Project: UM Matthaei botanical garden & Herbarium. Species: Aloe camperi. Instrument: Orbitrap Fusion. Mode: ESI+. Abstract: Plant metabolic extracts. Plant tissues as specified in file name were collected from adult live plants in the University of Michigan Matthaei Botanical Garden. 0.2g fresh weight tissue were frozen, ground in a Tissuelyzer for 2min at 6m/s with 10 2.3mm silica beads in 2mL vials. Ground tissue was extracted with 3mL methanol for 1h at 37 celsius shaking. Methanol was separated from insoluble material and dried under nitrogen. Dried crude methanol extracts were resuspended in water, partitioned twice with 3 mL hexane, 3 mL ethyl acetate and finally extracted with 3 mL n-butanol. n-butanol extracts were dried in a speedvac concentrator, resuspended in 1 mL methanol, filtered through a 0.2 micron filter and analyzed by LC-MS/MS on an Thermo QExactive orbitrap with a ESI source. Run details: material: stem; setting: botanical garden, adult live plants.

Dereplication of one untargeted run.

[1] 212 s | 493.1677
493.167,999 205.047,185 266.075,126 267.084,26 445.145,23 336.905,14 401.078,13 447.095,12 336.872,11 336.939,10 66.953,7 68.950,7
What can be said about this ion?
Ion C22H30NaO11+, likely [M+Na]+ of C22H30O11; structure open.
Ranked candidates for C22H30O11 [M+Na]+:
  0.18 COc1cc(C(O)C(CO)Oc2c(OC)cc(C(O)C(O)CO)cc2OC)cc(OC)c1O (in silico)
  0.82 not listed
Peak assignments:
  493.167: C22H30NaO11+ (precursor)
  445.145: C21H26NaO9+
  267.084: C11H16NaO6+
  266.075: C11H15NaO6+•
  205.047: C9H10NaO4+

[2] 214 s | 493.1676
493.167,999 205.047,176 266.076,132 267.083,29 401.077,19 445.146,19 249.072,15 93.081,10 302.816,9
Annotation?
Ion C22H30NaO11+, likely [M+Na]+ of C22H30O11; structure open.
Ranked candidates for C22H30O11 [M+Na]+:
  0.18 COc1cc(C(O)C(CO)Oc2c(OC)cc(C(O)C(O)CO)cc2OC)cc(OC)c1O (in silico)
  0.82 not listed
Peak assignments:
  493.167: C22H30NaO11+ (precursor)
  445.146: C21H26NaO9+
  266.076: C11H15NaO6+•
  205.047: C9H10NaO4+

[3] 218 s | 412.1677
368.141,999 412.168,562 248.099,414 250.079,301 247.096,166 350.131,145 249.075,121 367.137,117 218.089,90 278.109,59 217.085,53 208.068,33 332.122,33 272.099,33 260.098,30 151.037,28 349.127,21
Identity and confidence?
No confident match or formula.

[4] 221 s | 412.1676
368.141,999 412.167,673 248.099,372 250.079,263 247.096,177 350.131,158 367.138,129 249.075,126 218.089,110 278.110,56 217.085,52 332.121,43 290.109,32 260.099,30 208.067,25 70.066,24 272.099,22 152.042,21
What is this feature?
Not annotated.

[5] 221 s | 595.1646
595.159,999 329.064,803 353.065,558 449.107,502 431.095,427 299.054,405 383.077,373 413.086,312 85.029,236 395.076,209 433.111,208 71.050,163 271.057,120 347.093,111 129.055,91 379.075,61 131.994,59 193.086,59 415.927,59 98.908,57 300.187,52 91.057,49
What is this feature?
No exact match. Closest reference: isovitexin 2''-O-rhamnoside, CC1OC(OC2C(c3c(O)cc4oc(-c5ccc(O)cc5)cc(=O)c4c3O)OC(CO)C(O)C2O)C(O)C(O)C1O ([M+H]+ 579.1708), shifted by +15.9949 (+O). That gives C27H30O15 ([M+H]+). Treat the relationship as a lead only.
Peak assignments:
  595.159: C27H31O15+ (precursor)
  449.107: C21H21O11+
  433.111: C21H21O10+
  413.086: C21H17O9+
  383.077: C20H15O8+
  353.065: C19H13O7+
  329.064: C17H13O7+
  299.054: C16H11O6+
  129.055: C6H9O3+
  85.029: C4H5O2+
  71.050: C4H7O+

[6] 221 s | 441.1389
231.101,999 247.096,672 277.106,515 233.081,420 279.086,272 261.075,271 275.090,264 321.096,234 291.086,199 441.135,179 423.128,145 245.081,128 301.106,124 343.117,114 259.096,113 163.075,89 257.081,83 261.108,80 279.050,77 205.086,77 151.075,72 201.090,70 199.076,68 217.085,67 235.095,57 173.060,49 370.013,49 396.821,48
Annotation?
Ion C20H25O11+, likely [M+H]+ of C20H24O11; structure open.
Peak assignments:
  441.135: C20H25O11+ (precursor)
  423.128: C20H23O10+
  343.117: C19H19O6+
  321.096: C16H17O7+
  291.086: C15H15O6+
  279.086: C14H15O6+
  279.050: C13H11O7+
  277.106: C15H17O5+
  261.075: C14H13O5+
  259.096: C15H15O4+
  257.081: C15H13O4+
  247.096: C14H15O4+
  245.081: C14H13O4+
  233.081: C13H13O4+
  231.101: C14H15O3+
  217.085: C13H13O3+
  205.086: C12H13O3+
  201.090: C13H13O2+
  199.076: C13H11O2+
  173.060: C11H9O2+
  163.075: C10H11O2+
  151.075: C9H11O2+

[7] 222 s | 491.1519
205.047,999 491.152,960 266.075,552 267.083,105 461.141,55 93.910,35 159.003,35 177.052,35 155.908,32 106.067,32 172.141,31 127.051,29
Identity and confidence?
Ion C22H28NaO11+, likely [M+Na]+ of C22H28O11; structure open.
Ranked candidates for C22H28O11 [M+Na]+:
  0.19 COc1cc(C(=O)C(CO)Oc2c(OC)cc(C(O)C(O)CO)cc2OC)cc(OC)c1O (in silico)
  0.81 not listed
Peak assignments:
  491.152: C22H28NaO11+ (precursor)
  461.141: C21H26NaO10+
  267.083: C11H16NaO6+
  266.075: C11H15NaO6+•
  205.047: C9H10NaO4+

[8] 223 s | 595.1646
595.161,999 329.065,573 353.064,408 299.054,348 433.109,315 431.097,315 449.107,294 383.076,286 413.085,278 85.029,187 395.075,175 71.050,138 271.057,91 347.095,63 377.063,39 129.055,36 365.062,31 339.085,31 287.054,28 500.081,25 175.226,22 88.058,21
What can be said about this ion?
Level 3: related to the [M+H]+ ion of isovitexin 2''-O-rhamnoside, CC1OC(OC2C(c3c(O)cc4oc(-c5ccc(O)cc5)cc(=O)c4c3O)OC(CO)C(O)C2O)C(O)C(O)C1O, with +O (+15.9949 Da). That gives C27H30O15 ([M+H]+). The scaffold is a hypothesis.
Peak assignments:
  595.161: C27H31O15+ (precursor)
  449.107: C21H21O11+
  431.097: C21H19O10+
  413.085: C21H17O9+
  383.076: C20H15O8+
  353.064: C19H13O7+
  329.065: C17H13O7+
  299.054: C16H11O6+
  287.054: C15H11O6+
  129.055: C6H9O3+
  85.029: C4H5O2+
  71.050: C4H7O+

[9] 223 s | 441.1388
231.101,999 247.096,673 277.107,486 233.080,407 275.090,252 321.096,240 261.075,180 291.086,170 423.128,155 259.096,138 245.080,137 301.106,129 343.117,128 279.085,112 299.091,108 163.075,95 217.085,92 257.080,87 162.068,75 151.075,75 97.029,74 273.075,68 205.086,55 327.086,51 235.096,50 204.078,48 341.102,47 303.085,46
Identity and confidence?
Ion C20H25O11+, likely [M+H]+ of C20H24O11; structure open.
Peak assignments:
  423.128: C20H23O10+
  343.117: C19H19O6+
  341.102: C19H17O6+
  327.086: C18H15O6+
  321.096: C16H17O7+
  301.106: C17H17O5+
  299.091: C17H15O5+
  291.086: C15H15O6+
  277.107: C15H17O5+
  275.090: C15H15O5+
  273.075: C15H13O5+
  261.075: C14H13O5+
  259.096: C15H15O4+
  257.080: C15H13O4+
  247.096: C14H15O4+
  235.096: C13H15O4+
  233.080: C13H13O4+
  231.101: C14H15O3+
  217.085: C13H13O3+
  205.086: C12H13O3+
  163.075: C10H11O2+
  151.075: C9H11O2+
  97.029: C5H5O2+

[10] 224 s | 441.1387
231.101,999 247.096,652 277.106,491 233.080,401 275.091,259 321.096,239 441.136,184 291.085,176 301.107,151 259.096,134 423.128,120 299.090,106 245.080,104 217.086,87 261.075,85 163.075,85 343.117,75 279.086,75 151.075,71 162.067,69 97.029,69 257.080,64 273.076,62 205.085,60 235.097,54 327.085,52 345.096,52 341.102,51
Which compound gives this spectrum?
Ion C20H25O11+, likely [M+H]+ of C20H24O11; structure open.
Peak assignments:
  441.136: C20H25O11+ (precursor)
  423.128: C20H23O10+
  345.096: C18H17O7+
  343.117: C19H19O6+
  341.102: C19H17O6+
  327.085: C18H15O6+
  321.096: C16H17O7+
  301.107: C17H17O5+
  299.090: C17H15O5+
  291.085: C15H15O6+
  279.086: C14H15O6+
  277.106: C15H17O5+
  275.091: C15H15O5+
  273.076: C15H13O5+
  261.075: C14H13O5+
  259.096: C15H15O4+
  257.080: C15H13O4+
  247.096: C14H15O4+
  245.080: C14H13O4+
  235.097: C13H15O4+
  233.080: C13H13O4+
  231.101: C14H15O3+
  217.086: C13H13O3+
  163.075: C10H11O2+
  151.075: C9H11O2+
  97.029: C5H5O2+

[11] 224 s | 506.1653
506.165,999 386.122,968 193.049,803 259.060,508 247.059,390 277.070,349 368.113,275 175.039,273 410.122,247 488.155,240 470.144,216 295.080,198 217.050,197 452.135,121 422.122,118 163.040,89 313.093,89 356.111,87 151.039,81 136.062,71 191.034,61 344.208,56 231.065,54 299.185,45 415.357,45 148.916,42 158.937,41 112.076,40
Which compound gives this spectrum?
The ion is C24H28NO11+.
Peak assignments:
  506.165: C24H28NO11+ (precursor)
  488.155: C24H26NO10+
  470.144: C24H24NO9+
  452.135: C24H22NO8+
  422.122: C23H20NO7+
  410.122: C22H20NO7+
  386.122: C20H20NO7+
  368.113: C20H18NO6+
  313.093: C14H17O8+
  295.080: C14H15O7+
  277.070: C14H13O6+
  259.060: C14H11O5+
  247.059: C13H11O5+
  231.065: C13H11O4+
  217.050: C12H9O4+
  193.049: C10H9O4+
  191.034: C10H7O4+
  175.039: C10H7O3+
  163.040: C9H7O3+
  151.039: C8H7O3+
  112.076: C6H10NO+

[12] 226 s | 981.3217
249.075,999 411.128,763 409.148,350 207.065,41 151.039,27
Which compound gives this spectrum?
No annotation.

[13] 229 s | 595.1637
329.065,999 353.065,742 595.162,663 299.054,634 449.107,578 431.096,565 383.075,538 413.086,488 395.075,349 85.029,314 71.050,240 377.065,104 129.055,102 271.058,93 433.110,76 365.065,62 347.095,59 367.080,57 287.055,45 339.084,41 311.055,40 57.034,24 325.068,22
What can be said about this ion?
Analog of isovitexin 2''-O-rhamnoside (CC1OC(OC2C(c3c(O)cc4oc(-c5ccc(O)cc5)cc(=O)c4c3O)OC(CO)C(O)C2O)C(O)C(O)C1O); mass difference +15.9949, +O. Ion C27H31O15+, neutral C27H30O15. Likely change: an extra oxygen (hydroxylated or oxidized form). The formula is firmer than the structure.
Peak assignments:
  595.162: C27H31O15+ (precursor)
  449.107: C21H21O11+
  431.096: C21H19O10+
  413.086: C21H17O9+
  383.075: C20H15O8+
  367.080: C20H15O7+
  353.065: C19H13O7+
  329.065: C17H13O7+
  311.055: C17H11O6+
  299.054: C16H11O6+
  287.055: C15H11O6+
  129.055: C6H9O3+
  85.029: C4H5O2+
  71.050: C4H7O+

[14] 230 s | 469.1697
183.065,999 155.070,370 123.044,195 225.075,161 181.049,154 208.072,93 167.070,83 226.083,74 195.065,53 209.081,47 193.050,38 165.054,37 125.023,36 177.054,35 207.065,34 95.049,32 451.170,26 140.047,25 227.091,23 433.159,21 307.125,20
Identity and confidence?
The ion is C22H29O11+.
Peak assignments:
  225.075: C11H13O5+
  209.081: C11H13O4+
  195.065: C10H11O4+
  183.065: C9H11O4+
  181.049: C9H9O4+
  167.070: C9H11O3+
  155.070: C8H11O3+
  123.044: C7H7O2+

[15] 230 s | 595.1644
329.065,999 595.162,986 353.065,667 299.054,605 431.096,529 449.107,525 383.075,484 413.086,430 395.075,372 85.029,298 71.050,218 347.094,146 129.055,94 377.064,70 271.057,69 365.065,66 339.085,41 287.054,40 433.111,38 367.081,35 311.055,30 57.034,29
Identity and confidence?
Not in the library, but it fragments like isovitexin 2''-O-rhamnoside (CC1OC(OC2C(c3c(O)cc4oc(-c5ccc(O)cc5)cc(=O)c4c3O)OC(CO)C(O)C2O)C(O)C(O)C1O) offset by +15.9949 = +O. So [M+H]+ of C27H30O15. Likely change: an extra oxygen (hydroxylated or oxidized form). Treat the relationship as a lead only.
Peak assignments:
  595.162: C27H31O15+ (precursor)
  449.107: C21H21O11+
  433.111: C21H21O10+
  431.096: C21H19O10+
  413.086: C21H17O9+
  383.075: C20H15O8+
  367.081: C20H15O7+
  353.065: C19H13O7+
  339.085: C19H15O6+
  329.065: C17H13O7+
  311.055: C17H11O6+
  299.054: C16H11O6+
  129.055: C6H9O3+
  85.029: C4H5O2+
  71.050: C4H7O+

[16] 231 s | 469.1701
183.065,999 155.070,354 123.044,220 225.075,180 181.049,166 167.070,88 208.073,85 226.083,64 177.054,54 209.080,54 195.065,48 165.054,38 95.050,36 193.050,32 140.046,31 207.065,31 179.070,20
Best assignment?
The ion is C22H29O11+.
Peak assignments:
  225.075: C11H13O5+
  209.080: C11H13O4+
  195.065: C10H11O4+
  183.065: C9H11O4+
  181.049: C9H9O4+
  177.054: C10H9O3+
  167.070: C9H11O3+
  155.070: C8H11O3+
  123.044: C7H7O2+

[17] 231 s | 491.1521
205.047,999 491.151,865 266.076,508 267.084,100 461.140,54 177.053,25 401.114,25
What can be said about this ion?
Ion C22H28NaO11+, likely [M+Na]+ of C22H28O11; structure open.
Ranked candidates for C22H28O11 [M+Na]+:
  0.19 COc1cc(C(=O)C(CO)Oc2c(OC)cc(C(O)C(O)CO)cc2OC)cc(OC)c1O (in silico)
  0.81 not listed
Peak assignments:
  491.151: C22H28NaO11+ (precursor)
  267.084: C11H16NaO6+
  266.076: C11H15NaO6+•
  205.047: C9H10NaO4+

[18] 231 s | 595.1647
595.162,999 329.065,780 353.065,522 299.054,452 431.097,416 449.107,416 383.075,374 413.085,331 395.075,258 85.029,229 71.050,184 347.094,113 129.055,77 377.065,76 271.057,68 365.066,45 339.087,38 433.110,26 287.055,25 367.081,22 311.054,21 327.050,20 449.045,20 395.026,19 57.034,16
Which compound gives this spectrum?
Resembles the [M+H]+ spectrum of isovitexin 2''-O-rhamnoside (CC1OC(OC2C(c3c(O)cc4oc(-c5ccc(O)cc5)cc(=O)c4c3O)OC(CO)C(O)C2O)C(O)C(O)C1O, m/z 579.1708); the precursor differs by +O. So [M+H]+ of C27H30O15. Most simply an extra oxygen (hydroxylated or oxidized form), position undetermined. Treat the relationship as a lead only.
Peak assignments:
  595.162: C27H31O15+ (precursor)
  449.107: C21H21O11+
  431.097: C21H19O10+
  413.085: C21H17O9+
  383.075: C20H15O8+
  367.081: C20H15O7+
  353.065: C19H13O7+
  339.087: C19H15O6+
  329.065: C17H13O7+
  299.054: C16H11O6+
  287.055: C15H11O6+
  129.055: C6H9O3+
  85.029: C4H5O2+
  71.050: C4H7O+

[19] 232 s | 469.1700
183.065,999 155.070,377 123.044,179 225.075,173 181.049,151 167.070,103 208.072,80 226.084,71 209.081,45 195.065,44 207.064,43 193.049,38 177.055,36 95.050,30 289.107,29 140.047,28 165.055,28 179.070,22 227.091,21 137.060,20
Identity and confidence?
The ion is C22H29O11+.
Peak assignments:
  225.075: C11H13O5+
  209.081: C11H13O4+
  207.064: C11H11O4+
  195.065: C10H11O4+
  183.065: C9H11O4+
  181.049: C9H9O4+
  167.070: C9H11O3+
  155.070: C8H11O3+
  123.044: C7H7O2+

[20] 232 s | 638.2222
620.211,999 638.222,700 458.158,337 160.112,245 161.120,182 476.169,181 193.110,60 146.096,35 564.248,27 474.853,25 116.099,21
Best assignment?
Ion C33H36NO12+, likely [M+H]+ of C33H35NO12; structure open. Class: Flavonoids.
Peak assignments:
  638.222: C33H36NO12+ (precursor)
  620.211: C33H34NO11+
  161.120: C11H15N+•
  160.112: C11H14N+

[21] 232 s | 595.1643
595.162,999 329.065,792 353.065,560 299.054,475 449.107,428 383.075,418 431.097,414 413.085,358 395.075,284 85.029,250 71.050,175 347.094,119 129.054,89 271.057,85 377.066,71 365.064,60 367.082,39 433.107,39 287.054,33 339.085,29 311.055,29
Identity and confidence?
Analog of isovitexin 2''-O-rhamnoside (CC1OC(OC2C(c3c(O)cc4oc(-c5ccc(O)cc5)cc(=O)c4c3O)OC(CO)C(O)C2O)C(O)C(O)C1O); mass difference +15.9949, +O. So [M+H]+ of C27H30O15. Most simply an extra oxygen (hydroxylated or oxidized form), position undetermined. The scaffold is a hypothesis.
Peak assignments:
  595.162: C27H31O15+ (precursor)
  449.107: C21H21O11+
  431.097: C21H19O10+
  413.085: C21H17O9+
  383.075: C20H15O8+
  367.082: C20H15O7+
  353.065: C19H13O7+
  339.085: C19H15O6+
  329.065: C17H13O7+
  311.055: C17H11O6+
  299.054: C16H11O6+
  287.054: C15H11O6+
  129.054: C6H9O3+
  85.029: C4H5O2+
  71.050: C4H7O+

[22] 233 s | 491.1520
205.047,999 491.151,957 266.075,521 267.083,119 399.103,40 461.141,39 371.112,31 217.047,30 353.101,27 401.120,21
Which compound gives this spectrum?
Ion C22H28NaO11+, likely [M+Na]+ of C22H28O11; structure open.
Ranked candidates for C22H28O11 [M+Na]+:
  0.19 COc1cc(C(=O)C(CO)Oc2c(OC)cc(C(O)C(O)CO)cc2OC)cc(OC)c1O (in silico)
  0.81 not listed
Peak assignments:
  491.151: C22H28NaO11+ (precursor)
  267.083: C11H16NaO6+
  266.075: C11H15NaO6+•
  205.047: C9H10NaO4+
